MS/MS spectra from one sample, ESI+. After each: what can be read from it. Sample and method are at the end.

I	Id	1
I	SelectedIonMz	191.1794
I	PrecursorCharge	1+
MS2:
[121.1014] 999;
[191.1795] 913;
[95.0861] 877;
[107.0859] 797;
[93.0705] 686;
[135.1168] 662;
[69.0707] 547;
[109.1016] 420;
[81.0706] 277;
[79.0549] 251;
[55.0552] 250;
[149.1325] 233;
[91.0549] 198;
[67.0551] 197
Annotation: Composition C14H23+; not identified further. Energy setting: 27.5.
Assigned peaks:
- 55.0552 = C4H7+
- 67.0551 = C5H7+
- 69.0707 = C5H9+
- 79.0549 = C6H7+
- 81.0706 = C6H9+
- 91.0549 = C7H7+
- 93.0705 = C7H9+
- 95.0861 = C7H11+
- 107.0859 = C8H11+
- 109.1016 = C8H13+
- 121.1014 = C9H13+
- 135.1168 = C10H15+
- 149.1325 = C11H17+
- 191.1795 = C14H23+ (precursor)

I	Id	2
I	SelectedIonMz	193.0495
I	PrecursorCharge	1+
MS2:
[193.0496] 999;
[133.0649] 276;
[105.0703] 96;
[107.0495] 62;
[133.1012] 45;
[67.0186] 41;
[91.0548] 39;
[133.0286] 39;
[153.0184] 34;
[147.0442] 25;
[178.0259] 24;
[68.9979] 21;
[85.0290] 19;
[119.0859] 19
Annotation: C10H9O4+; most likely C10H8O4 as [M+H]+. No structure assigned. Energy setting: 27.5.
Candidates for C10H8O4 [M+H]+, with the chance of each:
- Noreugenin, Cc1cc(=O)c2c(O)cc(O)cc2o1 0.35
- something else 0.65
Assigned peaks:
- 67.0186 = C4H3O+
- 68.9979 = C3HO2+
- 85.0290 = C4H5O2+
- 91.0548 = C7H7+
- 105.0703 = C8H9+
- 107.0495 = C7H7O+
- 133.0286 = C8H5O2+
- 147.0442 = C9H7O2+
- 153.0184 = C7H5O4+
- 193.0496 = C10H9O4+ (precursor)

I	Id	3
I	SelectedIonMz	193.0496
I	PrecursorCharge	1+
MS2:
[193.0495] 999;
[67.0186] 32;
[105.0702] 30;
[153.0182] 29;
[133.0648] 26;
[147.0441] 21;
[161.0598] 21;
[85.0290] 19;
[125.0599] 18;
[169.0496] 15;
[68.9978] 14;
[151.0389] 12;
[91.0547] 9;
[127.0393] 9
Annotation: C10H9O4+; most likely C10H8O4 as [M+H]+. No structure assigned. Energy setting: 27.5.
Candidates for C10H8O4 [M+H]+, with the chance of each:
- Noreugenin, Cc1cc(=O)c2c(O)cc(O)cc2o1 0.35
- something else 0.65
Assigned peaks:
- 67.0186 = C4H3O+
- 68.9978 = C3HO2+
- 85.0290 = C4H5O2+
- 91.0547 = C7H7+
- 105.0702 = C8H9+
- 127.0393 = C6H7O3+
- 147.0441 = C9H7O2+
- 151.0389 = C8H7O3+
- 153.0182 = C7H5O4+
- 193.0495 = C10H9O4+ (precursor)

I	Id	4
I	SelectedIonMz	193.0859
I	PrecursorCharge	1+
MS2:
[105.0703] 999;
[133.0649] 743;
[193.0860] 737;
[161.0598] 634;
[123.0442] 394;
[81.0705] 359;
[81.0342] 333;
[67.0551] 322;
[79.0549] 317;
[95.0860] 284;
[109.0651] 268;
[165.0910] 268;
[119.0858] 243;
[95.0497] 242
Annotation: Composition C11H13O3+; not identified further. Energy setting: 27.5.
Assigned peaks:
- 67.0551 = C5H7+
- 79.0549 = C6H7+
- 81.0342 = C5H5O+
- 81.0705 = C6H9+
- 95.0497 = C6H7O+
- 95.0860 = C7H11+
- 105.0703 = C8H9+
- 109.0651 = C7H9O+
- 119.0858 = C9H11+
- 123.0442 = C7H7O2+
- 133.0649 = C9H9O+
- 161.0598 = C10H9O2+
- 165.0910 = C10H13O2+
- 193.0860 = C11H13O3+ (precursor)

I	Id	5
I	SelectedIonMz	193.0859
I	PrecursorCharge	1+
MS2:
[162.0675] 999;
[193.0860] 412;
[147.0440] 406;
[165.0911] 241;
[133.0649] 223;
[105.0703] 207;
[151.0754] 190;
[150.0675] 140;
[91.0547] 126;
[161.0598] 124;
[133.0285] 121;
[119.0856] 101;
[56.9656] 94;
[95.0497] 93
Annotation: Composition C11H13O3+; not identified further. Energy setting: 27.5.
Assigned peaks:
- 91.0547 = C7H7+
- 95.0497 = C6H7O+
- 105.0703 = C8H9+
- 119.0856 = C9H11+
- 133.0285 = C8H5O2+
- 133.0649 = C9H9O+
- 147.0440 = C9H7O2+
- 150.0675 = C9H10O2+•
- 151.0754 = C9H11O2+
- 161.0598 = C10H9O2+
- 162.0675 = C10H10O2+•
- 165.0911 = C10H13O2+
- 193.0860 = C11H13O3+ (precursor)

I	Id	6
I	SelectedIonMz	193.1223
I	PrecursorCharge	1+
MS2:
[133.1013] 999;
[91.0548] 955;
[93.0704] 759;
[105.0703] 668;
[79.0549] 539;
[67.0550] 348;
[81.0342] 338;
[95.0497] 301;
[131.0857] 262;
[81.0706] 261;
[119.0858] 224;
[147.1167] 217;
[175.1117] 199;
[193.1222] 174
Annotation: Composition C12H17O2+; not identified further. Energy setting: 27.5.
Assigned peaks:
- 67.0550 = C5H7+
- 79.0549 = C6H7+
- 81.0342 = C5H5O+
- 81.0706 = C6H9+
- 91.0548 = C7H7+
- 93.0704 = C7H9+
- 95.0497 = C6H7O+
- 105.0703 = C8H9+
- 119.0858 = C9H11+
- 131.0857 = C10H11+
- 133.1013 = C10H13+
- 147.1167 = C11H15+
- 175.1117 = C12H15O+
- 193.1222 = C12H17O2+ (precursor)

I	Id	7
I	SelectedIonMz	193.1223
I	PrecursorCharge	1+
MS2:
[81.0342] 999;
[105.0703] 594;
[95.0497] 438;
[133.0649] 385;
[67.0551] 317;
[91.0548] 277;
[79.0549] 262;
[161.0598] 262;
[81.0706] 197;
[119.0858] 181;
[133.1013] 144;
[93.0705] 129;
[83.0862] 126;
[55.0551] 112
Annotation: Composition C12H17O2+; not identified further. Energy setting: 27.5.
Assigned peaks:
- 55.0551 = C4H7+
- 67.0551 = C5H7+
- 79.0549 = C6H7+
- 81.0342 = C5H5O+
- 81.0706 = C6H9+
- 83.0862 = C6H11+
- 91.0548 = C7H7+
- 93.0705 = C7H9+
- 95.0497 = C6H7O+
- 105.0703 = C8H9+
- 119.0858 = C9H11+
- 133.0649 = C9H9O+
- 133.1013 = C10H13+

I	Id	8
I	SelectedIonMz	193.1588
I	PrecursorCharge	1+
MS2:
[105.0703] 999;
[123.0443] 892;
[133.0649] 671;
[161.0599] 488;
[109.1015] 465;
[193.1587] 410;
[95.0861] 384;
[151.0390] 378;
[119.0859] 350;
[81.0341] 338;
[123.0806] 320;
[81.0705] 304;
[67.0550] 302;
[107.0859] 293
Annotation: Composition C13H21O+; not identified further. Energy setting: 27.5.
Candidates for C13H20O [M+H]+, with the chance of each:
- pseudoionone, CC(=O)C=CC=C(C)CCC=C(C)C 0.07
- Ionone, CC(=O)C=CC1C(C)=CCCC1(C)C 0.04
- something else 0.89
Assigned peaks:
- 67.0550 = C5H7+
- 81.0341 = C5H5O+
- 81.0705 = C6H9+
- 95.0861 = C7H11+
- 105.0703 = C8H9+
- 107.0859 = C8H11+
- 109.1015 = C8H13+
- 119.0859 = C9H11+
- 123.0806 = C8H11O+
- 193.1587 = C13H21O+ (precursor)

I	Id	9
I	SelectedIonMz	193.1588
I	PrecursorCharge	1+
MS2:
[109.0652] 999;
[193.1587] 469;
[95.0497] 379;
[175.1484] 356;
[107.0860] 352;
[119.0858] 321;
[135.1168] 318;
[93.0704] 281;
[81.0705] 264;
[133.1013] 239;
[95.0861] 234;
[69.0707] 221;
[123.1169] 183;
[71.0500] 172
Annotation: Composition C13H21O+; not identified further. Energy setting: 27.5.
Candidates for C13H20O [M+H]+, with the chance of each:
- Ionone, CC(=O)C=CC1C(C)=CCCC1(C)C 0.39
- pseudoionone, CC(=O)C=CC=C(C)CCC=C(C)C 0.10
- 7-methyl-4-propan-2-yl-1,3,3a,4,5,7a-hexahydroinden-2-one, CC1=CCC(C(C)C)C2CC(=O)CC12 0.04
- something else 0.47
Assigned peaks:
- 69.0707 = C5H9+
- 71.0500 = C4H7O+
- 81.0705 = C6H9+
- 93.0704 = C7H9+
- 95.0497 = C6H7O+
- 95.0861 = C7H11+
- 107.0860 = C8H11+
- 109.0652 = C7H9O+
- 119.0858 = C9H11+
- 123.1169 = C9H15+
- 133.1013 = C10H13+
- 135.1168 = C10H15+
- 175.1484 = C13H19+
- 193.1587 = C13H21O+ (precursor)

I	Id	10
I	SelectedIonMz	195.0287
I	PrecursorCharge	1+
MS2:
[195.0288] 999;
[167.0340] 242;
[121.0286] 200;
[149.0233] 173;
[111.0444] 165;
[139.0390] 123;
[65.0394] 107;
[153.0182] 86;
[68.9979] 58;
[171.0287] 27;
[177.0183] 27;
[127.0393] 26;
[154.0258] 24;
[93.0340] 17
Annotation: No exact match. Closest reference: 3-hydroxy-4-methoxymandelic acid, COc1ccc(C(O)C(=O)O)cc1O ([M+H-H2O]+ 181.0495), shifted by +13.9793 (+O -H2). (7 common, 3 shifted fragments) Ion formula C9H7O5+. The link is tentative. Energy setting: 27.5.
Assigned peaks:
- 65.0394 = C5H5+
- 93.0340 = C6H5O+
- 111.0444 = C6H7O2+
- 121.0286 = C7H5O2+
- 139.0390 = C7H7O3+
- 149.0233 = C8H5O3+
- 153.0182 = C7H5O4+
- 167.0340 = C8H7O4+
- 195.0288 = C9H7O5+ (precursor)

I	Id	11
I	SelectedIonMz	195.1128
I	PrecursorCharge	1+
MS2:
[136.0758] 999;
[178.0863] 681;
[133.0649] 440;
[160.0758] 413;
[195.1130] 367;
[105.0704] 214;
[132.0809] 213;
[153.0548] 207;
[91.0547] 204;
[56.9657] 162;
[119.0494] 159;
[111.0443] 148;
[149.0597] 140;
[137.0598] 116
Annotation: Composition C10H15N2O2+; not identified further. Energy setting: 27.5.
Assigned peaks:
- 91.0547 = C7H7+
- 105.0704 = C8H9+
- 111.0443 = C6H7O2+
- 119.0494 = C8H7O+
- 132.0809 = C9H10N+
- 133.0649 = C9H9O+
- 136.0758 = C8H10NO+
- 137.0598 = C8H9O2+
- 149.0597 = C9H9O2+
- 160.0758 = C10H10NO+
- 178.0863 = C10H12NO2+
- 195.1130 = C10H15N2O2+ (precursor)

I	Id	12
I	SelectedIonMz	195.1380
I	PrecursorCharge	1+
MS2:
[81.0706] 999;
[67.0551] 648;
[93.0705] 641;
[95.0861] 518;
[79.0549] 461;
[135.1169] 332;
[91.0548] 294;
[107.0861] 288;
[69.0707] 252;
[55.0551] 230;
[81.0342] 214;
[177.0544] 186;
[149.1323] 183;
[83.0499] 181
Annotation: Composition C12H19O2+; not identified further. Energy setting: 27.5.
Assigned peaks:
- 55.0551 = C4H7+
- 67.0551 = C5H7+
- 69.0707 = C5H9+
- 79.0549 = C6H7+
- 81.0342 = C5H5O+
- 81.0706 = C6H9+
- 83.0499 = C5H7O+
- 91.0548 = C7H7+
- 93.0705 = C7H9+
- 95.0861 = C7H11+
- 107.0861 = C8H11+
- 135.1169 = C10H15+
- 149.1323 = C11H17+

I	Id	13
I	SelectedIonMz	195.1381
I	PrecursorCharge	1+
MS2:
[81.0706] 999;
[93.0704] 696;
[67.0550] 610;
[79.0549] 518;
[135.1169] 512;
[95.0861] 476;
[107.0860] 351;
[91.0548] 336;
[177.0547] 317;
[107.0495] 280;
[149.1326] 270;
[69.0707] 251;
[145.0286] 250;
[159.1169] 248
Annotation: Composition C12H19O2+; not identified further. Energy setting: 27.5.
Assigned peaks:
- 67.0550 = C5H7+
- 69.0707 = C5H9+
- 79.0549 = C6H7+
- 81.0706 = C6H9+
- 91.0548 = C7H7+
- 93.0704 = C7H9+
- 95.0861 = C7H11+
- 107.0495 = C7H7O+
- 107.0860 = C8H11+
- 135.1169 = C10H15+
- 149.1326 = C11H17+
- 159.1169 = C12H15+

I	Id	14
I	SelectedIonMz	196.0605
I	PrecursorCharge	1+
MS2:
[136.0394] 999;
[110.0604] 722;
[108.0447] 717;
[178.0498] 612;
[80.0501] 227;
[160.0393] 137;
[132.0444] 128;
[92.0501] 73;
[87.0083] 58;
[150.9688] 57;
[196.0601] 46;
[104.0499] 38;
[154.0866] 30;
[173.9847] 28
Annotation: Formula C9H9NO4, ion [M+H]+. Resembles N-Acetyl Mesalazine (CC(=O)Nc1ccc(O)c(C(=O)O)c1) but not peak for peak; possibly an isomer. Class: Benzenoids > Benzene and substituted derivatives. Energy setting: 27.5.
Assigned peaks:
- 80.0501 = C5H6N+
- 108.0447 = C6H6NO+
- 110.0604 = C6H8NO+
- 136.0394 = C7H6NO2+
- 178.0498 = C9H8NO3+
- 196.0601 = C9H10NO4+ (precursor)

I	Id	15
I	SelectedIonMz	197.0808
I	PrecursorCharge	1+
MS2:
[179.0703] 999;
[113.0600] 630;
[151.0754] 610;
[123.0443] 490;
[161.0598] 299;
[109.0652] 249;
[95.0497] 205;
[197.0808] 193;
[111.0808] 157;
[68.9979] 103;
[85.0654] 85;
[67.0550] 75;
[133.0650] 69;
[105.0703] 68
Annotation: C10H13O4+; most likely C10H12O4 as [M+H]+. No structure assigned. Energy setting: 27.5.
Assigned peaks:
- 67.0550 = C5H7+
- 68.9979 = C3HO2+
- 85.0654 = C5H9O+
- 95.0497 = C6H7O+
- 105.0703 = C8H9+
- 109.0652 = C7H9O+
- 111.0808 = C7H11O+
- 113.0600 = C6H9O2+
- 123.0443 = C7H7O2+
- 133.0650 = C9H9O+
- 151.0754 = C9H11O2+
- 161.0598 = C10H9O2+
- 179.0703 = C10H11O3+
- 197.0808 = C10H13O4+ (precursor)

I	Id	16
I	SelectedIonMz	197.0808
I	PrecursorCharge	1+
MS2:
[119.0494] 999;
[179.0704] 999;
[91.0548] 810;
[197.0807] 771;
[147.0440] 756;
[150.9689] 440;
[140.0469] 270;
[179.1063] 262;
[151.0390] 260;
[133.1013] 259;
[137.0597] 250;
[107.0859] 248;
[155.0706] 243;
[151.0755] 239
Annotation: C10H13O4+; most likely C10H12O4 as [M+H]+. No structure assigned. Energy setting: 27.5.
Candidates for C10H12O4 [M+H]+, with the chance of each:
- Xanthoxylin, COc1cc(O)c(C(C)=O)c(OC)c1 0.14
- 1-(4-hydroxy-2,5-dimethoxyphenyl)ethanone, COc1cc(C(C)=O)c(OC)cc1O 0.04
- something else 0.82
Assigned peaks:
- 91.0548 = C7H7+
- 107.0859 = C8H11+
- 119.0494 = C8H7O+
- 137.0597 = C8H9O2+
- 140.0469 = C7H8O3+•
- 147.0440 = C9H7O2+
- 151.0390 = C8H7O3+
- 151.0755 = C9H11O2+
- 155.0706 = C8H11O3+
- 179.0704 = C10H11O3+
- 197.0807 = C10H13O4+ (precursor)

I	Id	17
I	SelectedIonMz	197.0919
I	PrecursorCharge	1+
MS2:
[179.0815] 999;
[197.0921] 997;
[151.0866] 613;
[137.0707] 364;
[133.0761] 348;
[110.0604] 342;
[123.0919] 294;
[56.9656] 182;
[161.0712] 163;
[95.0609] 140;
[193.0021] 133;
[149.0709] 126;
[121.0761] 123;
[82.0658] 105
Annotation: Composition C9H13N2O3+; not identified further. Energy setting: 27.5.
Assigned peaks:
- 82.0658 = C5H8N+
- 95.0609 = C5H7N2+
- 110.0604 = C6H8NO+
- 121.0761 = C7H9N2+
- 123.0919 = C7H11N2+
- 133.0761 = C8H9N2+
- 137.0707 = C7H9N2O+
- 149.0709 = C8H9N2O+
- 151.0866 = C8H11N2O+
- 161.0712 = C9H9N2O+
- 179.0815 = C9H11N2O2+
- 197.0921 = C9H13N2O3+ (precursor)

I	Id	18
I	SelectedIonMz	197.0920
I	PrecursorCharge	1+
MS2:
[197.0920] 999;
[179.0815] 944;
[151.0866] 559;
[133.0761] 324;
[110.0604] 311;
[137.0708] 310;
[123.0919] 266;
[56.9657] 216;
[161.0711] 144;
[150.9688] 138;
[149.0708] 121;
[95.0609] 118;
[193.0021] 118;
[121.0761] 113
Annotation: Composition C9H13N2O3+; not identified further. Energy setting: 27.5.
Assigned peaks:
- 95.0609 = C5H7N2+
- 110.0604 = C6H8NO+
- 121.0761 = C7H9N2+
- 123.0919 = C7H11N2+
- 133.0761 = C8H9N2+
- 137.0708 = C7H9N2O+
- 149.0708 = C8H9N2O+
- 151.0866 = C8H11N2O+
- 161.0711 = C9H9N2O+
- 179.0815 = C9H11N2O2+
- 197.0920 = C9H13N2O3+ (precursor)

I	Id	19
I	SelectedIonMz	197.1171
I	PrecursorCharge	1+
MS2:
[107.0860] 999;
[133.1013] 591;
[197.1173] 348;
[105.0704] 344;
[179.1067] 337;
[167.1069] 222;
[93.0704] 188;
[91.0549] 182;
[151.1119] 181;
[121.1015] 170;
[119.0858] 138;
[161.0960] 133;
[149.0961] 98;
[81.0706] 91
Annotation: [M+H]+ of C11H16O3. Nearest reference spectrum Loliolide, CC1(C)CC(O)CC2(C)OC(=O)C=C12; the fit is partial, so an isomer is as likely. Class: Benzofurans. Energy setting: 27.5.
Assigned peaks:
- 81.0706 = C6H9+
- 91.0549 = C7H7+
- 93.0704 = C7H9+
- 105.0704 = C8H9+
- 107.0860 = C8H11+
- 119.0858 = C9H11+
- 133.1013 = C10H13+
- 151.1119 = C10H15O+
- 161.0960 = C11H13O+
- 179.1067 = C11H15O2+
- 197.1173 = C11H17O3+ (precursor)

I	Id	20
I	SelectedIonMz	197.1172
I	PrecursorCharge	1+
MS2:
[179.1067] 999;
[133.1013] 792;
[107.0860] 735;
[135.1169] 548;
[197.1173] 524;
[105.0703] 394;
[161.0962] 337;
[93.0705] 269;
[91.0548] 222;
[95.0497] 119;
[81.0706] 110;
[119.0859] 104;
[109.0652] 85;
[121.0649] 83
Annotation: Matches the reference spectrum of Loliolide. Formula C11H16O3, ion [M+H]+, structure CC1(C)CC(O)CC2(C)OC(=O)C=C12. (Benzofurans). Energy setting: 27.5.
Assigned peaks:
- 81.0706 = C6H9+
- 91.0548 = C7H7+
- 93.0705 = C7H9+
- 95.0497 = C6H7O+
- 105.0703 = C8H9+
- 107.0860 = C8H11+
- 109.0652 = C7H9O+
- 119.0859 = C9H11+
- 121.0649 = C8H9O+
- 133.1013 = C10H13+
- 135.1169 = C10H15+
- 161.0962 = C11H13O+
- 179.1067 = C11H15O2+
- 197.1173 = C11H17O3+ (precursor)

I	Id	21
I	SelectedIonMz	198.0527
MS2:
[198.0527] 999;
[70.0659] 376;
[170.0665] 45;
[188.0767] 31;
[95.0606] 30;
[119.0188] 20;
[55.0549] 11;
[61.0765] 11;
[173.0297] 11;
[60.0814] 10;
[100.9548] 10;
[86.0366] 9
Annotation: Not annotated. Energy setting: 27.5.

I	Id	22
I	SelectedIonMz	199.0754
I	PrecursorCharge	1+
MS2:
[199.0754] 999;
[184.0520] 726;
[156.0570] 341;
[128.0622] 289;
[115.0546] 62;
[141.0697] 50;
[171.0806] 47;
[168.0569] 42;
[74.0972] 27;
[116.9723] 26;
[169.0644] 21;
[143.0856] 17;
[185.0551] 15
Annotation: Composition C13H11O2+; not identified further. Energy setting: 27.5.
Assigned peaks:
- 115.0546 = C9H7+
- 128.0622 = C10H8+•
- 141.0697 = C11H9+
- 156.0570 = C11H8O+•
- 171.0806 = C12H11O+
- 184.0520 = C12H8O2+•
- 199.0754 = C13H11O2+ (precursor)

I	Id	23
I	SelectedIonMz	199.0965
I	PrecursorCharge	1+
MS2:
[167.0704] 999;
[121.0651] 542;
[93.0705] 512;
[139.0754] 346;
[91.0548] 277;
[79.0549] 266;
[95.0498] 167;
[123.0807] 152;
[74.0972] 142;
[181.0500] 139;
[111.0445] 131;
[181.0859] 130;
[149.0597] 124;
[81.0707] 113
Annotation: C10H15O4+; most likely C10H14O4 as [M+H]+. No structure assigned. Energy setting: 27.5.
Assigned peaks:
- 79.0549 = C6H7+
- 81.0707 = C6H9+
- 91.0548 = C7H7+
- 93.0705 = C7H9+
- 95.0498 = C6H7O+
- 111.0445 = C6H7O2+
- 121.0651 = C8H9O+
- 123.0807 = C8H11O+
- 139.0754 = C8H11O2+
- 149.0597 = C9H9O2+
- 167.0704 = C9H11O3+
- 181.0859 = C10H13O3+

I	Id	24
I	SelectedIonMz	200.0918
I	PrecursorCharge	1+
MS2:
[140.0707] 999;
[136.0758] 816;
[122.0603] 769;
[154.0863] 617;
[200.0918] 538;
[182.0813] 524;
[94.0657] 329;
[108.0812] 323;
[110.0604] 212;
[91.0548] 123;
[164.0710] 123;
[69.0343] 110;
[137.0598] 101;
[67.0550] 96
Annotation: Composition C9H14NO4+; not identified further. Energy setting: 27.5.
Assigned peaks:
- 67.0550 = C5H7+
- 69.0343 = C4H5O+
- 91.0548 = C7H7+
- 94.0657 = C6H8N+
- 108.0812 = C7H10N+
- 110.0604 = C6H8NO+
- 122.0603 = C7H8NO+
- 136.0758 = C8H10NO+
- 137.0598 = C8H9O2+
- 140.0707 = C7H10NO2+
- 154.0863 = C8H12NO2+
- 164.0710 = C9H10NO2+
- 182.0813 = C9H12NO3+
- 200.0918 = C9H14NO4+ (precursor)

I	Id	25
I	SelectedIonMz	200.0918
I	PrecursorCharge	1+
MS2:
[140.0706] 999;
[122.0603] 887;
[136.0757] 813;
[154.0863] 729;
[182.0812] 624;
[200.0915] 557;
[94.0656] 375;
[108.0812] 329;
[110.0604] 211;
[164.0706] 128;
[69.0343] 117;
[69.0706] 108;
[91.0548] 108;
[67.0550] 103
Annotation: Composition C9H14NO4+; not identified further. Energy setting: 27.5.
Assigned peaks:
- 67.0550 = C5H7+
- 69.0343 = C4H5O+
- 69.0706 = C5H9+
- 91.0548 = C7H7+
- 94.0656 = C6H8N+
- 108.0812 = C7H10N+
- 110.0604 = C6H8NO+
- 122.0603 = C7H8NO+
- 136.0757 = C8H10NO+
- 140.0706 = C7H10NO2+
- 154.0863 = C8H12NO2+
- 164.0706 = C9H10NO2+
- 182.0812 = C9H12NO3+
- 200.0915 = C9H14NO4+ (precursor)

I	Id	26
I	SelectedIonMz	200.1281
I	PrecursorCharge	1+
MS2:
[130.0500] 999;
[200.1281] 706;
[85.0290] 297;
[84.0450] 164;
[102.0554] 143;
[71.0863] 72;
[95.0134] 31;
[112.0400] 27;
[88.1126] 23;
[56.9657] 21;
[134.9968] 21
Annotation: Composition C10H18NO3+; not identified further. Energy setting: 27.5.
Assigned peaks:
- 71.0863 = C5H11+
- 84.0450 = C4H6NO+
- 85.0290 = C4H5O2+
- 102.0554 = C4H8NO2+
- 130.0500 = C5H8NO3+
- 200.1281 = C10H18NO3+ (precursor)

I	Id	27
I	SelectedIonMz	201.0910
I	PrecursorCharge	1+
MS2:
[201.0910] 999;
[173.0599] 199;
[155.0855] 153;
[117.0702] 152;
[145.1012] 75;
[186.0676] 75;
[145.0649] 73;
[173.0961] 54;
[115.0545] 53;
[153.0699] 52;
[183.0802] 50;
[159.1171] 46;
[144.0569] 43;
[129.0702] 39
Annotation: Composition C13H13O2+; not identified further. Energy setting: 27.5.
Assigned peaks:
- 115.0545 = C9H7+
- 117.0702 = C9H9+
- 129.0702 = C10H9+
- 144.0569 = C10H8O+•
- 145.0649 = C10H9O+
- 145.1012 = C11H13+
- 153.0699 = C12H9+
- 155.0855 = C12H11+
- 173.0599 = C11H9O2+
- 173.0961 = C12H13O+
- 183.0802 = C13H11O+
- 186.0676 = C12H10O2+•
- 201.0910 = C13H13O2+ (precursor)

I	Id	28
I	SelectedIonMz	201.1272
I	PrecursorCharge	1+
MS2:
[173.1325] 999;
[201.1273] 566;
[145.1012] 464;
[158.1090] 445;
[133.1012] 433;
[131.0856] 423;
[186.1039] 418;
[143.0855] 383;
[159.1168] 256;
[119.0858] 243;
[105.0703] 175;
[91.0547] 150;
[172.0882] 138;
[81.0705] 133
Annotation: Composition C14H17O+; not identified further. Energy setting: 27.5.
Assigned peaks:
- 81.0705 = C6H9+
- 91.0547 = C7H7+
- 105.0703 = C8H9+
- 119.0858 = C9H11+
- 131.0856 = C10H11+
- 133.1012 = C10H13+
- 143.0855 = C11H11+
- 145.1012 = C11H13+
- 158.1090 = C12H14+•
- 159.1168 = C12H15+
- 172.0882 = C12H12O+•
- 173.1325 = C13H17+
- 186.1039 = C13H14O+•
- 201.1273 = C14H17O+ (precursor)

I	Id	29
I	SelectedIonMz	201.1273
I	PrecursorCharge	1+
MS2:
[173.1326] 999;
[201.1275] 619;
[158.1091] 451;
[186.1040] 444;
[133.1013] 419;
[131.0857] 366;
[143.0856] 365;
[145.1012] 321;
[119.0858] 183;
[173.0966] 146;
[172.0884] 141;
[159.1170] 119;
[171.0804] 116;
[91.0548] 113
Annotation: Composition C14H17O+; not identified further. Energy setting: 27.5.
Assigned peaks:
- 91.0548 = C7H7+
- 119.0858 = C9H11+
- 131.0857 = C10H11+
- 133.1013 = C10H13+
- 143.0856 = C11H11+
- 145.1012 = C11H13+
- 158.1091 = C12H14+•
- 159.1170 = C12H15+
- 171.0804 = C12H11O+
- 172.0884 = C12H12O+•
- 173.0966 = C12H13O+
- 173.1326 = C13H17+
- 186.1040 = C13H14O+•
- 201.1275 = C14H17O+ (precursor)

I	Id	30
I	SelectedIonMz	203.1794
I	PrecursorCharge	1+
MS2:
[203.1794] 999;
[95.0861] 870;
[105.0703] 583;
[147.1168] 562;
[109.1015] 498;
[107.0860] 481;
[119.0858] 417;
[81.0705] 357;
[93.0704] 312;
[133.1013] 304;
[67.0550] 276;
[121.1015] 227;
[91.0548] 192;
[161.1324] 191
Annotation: Composition C15H23+; not identified further. Energy setting: 27.5.
Assigned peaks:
- 67.0550 = C5H7+
- 81.0705 = C6H9+
- 91.0548 = C7H7+
- 93.0704 = C7H9+
- 95.0861 = C7H11+
- 105.0703 = C8H9+
- 107.0860 = C8H11+
- 109.1015 = C8H13+
- 119.0858 = C9H11+
- 121.1015 = C9H13+
- 133.1013 = C10H13+
- 147.1168 = C11H15+
- 161.1324 = C12H17+
- 203.1794 = C15H23+ (precursor)

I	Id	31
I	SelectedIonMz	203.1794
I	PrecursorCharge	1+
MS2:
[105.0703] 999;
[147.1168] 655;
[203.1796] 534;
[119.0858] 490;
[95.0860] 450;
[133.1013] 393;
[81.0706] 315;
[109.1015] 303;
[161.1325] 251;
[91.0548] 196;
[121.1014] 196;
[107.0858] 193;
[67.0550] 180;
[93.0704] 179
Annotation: Composition C15H23+; not identified further. Energy setting: 27.5.
Assigned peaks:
- 67.0550 = C5H7+
- 81.0706 = C6H9+
- 91.0548 = C7H7+
- 93.0704 = C7H9+
- 95.0860 = C7H11+
- 105.0703 = C8H9+
- 107.0858 = C8H11+
- 109.1015 = C8H13+
- 119.0858 = C9H11+
- 121.1014 = C9H13+
- 133.1013 = C10H13+
- 147.1168 = C11H15+
- 161.1325 = C12H17+
- 203.1796 = C15H23+ (precursor)

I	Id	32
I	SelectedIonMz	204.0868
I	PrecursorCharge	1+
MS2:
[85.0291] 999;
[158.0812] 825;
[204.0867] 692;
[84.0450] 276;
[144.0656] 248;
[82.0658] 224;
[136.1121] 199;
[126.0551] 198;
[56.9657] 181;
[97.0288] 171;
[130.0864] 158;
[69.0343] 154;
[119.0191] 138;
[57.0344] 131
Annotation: Composition C8H14NO5+; not identified further. Energy setting: 27.5.
Assigned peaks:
- 57.0344 = C3H5O+
- 69.0343 = C4H5O+
- 82.0658 = C5H8N+
- 84.0450 = C4H6NO+
- 85.0291 = C4H5O2+
- 97.0288 = C5H5O2+
- 126.0551 = C6H8NO2+
- 130.0864 = C6H12NO2+
- 144.0656 = C6H10NO3+
- 158.0812 = C7H12NO3+
- 204.0867 = C8H14NO5+ (precursor)

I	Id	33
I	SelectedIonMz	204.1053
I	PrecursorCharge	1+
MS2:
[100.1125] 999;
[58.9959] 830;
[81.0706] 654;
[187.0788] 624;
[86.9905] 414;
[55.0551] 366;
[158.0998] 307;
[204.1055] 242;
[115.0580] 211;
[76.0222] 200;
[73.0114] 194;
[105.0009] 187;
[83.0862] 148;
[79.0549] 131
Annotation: C9H18NO2S+; most likely C9H17NO2S as [M+H]+. No structure assigned. Likely class: Carboxylic acids and derivatives. Energy setting: 27.5.
Candidates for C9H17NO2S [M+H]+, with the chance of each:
- 2-pentyl-1,3-thiazolidine-4-carboxylic acid, CCCCCC1NC(C(=O)O)CS1 0.27
- 2-pentan-2-yl-1,3-thiazolidine-4-carboxylic acid, CCCC(C)C1NC(C(=O)O)CS1 0.12
- CC(C)CCC1NC(C(=O)O)CS1 (in silico) 0.04
- CCC(C)CC1NC(C(=O)O)CS1 (in silico) 0.03
- something else 0.54
Assigned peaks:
- 55.0551 = C4H7+
- 58.9959 = C2H3S+
- 73.0114 = C3H5S+
- 76.0222 = C2H6NS+
- 79.0549 = C6H7+
- 81.0706 = C6H9+
- 83.0862 = C6H11+
- 86.9905 = C3H3OS+
- 100.1125 = C6H14N+
- 105.0009 = C3H5O2S+
- 115.0580 = C6H11S+
- 158.0998 = C8H16NS+
- 187.0788 = C9H15O2S+
- 204.1055 = C9H18NO2S+ (precursor)

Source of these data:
Source given for the study: Indigofera bungeana
Mass spectrometer: Q Exactive
Title: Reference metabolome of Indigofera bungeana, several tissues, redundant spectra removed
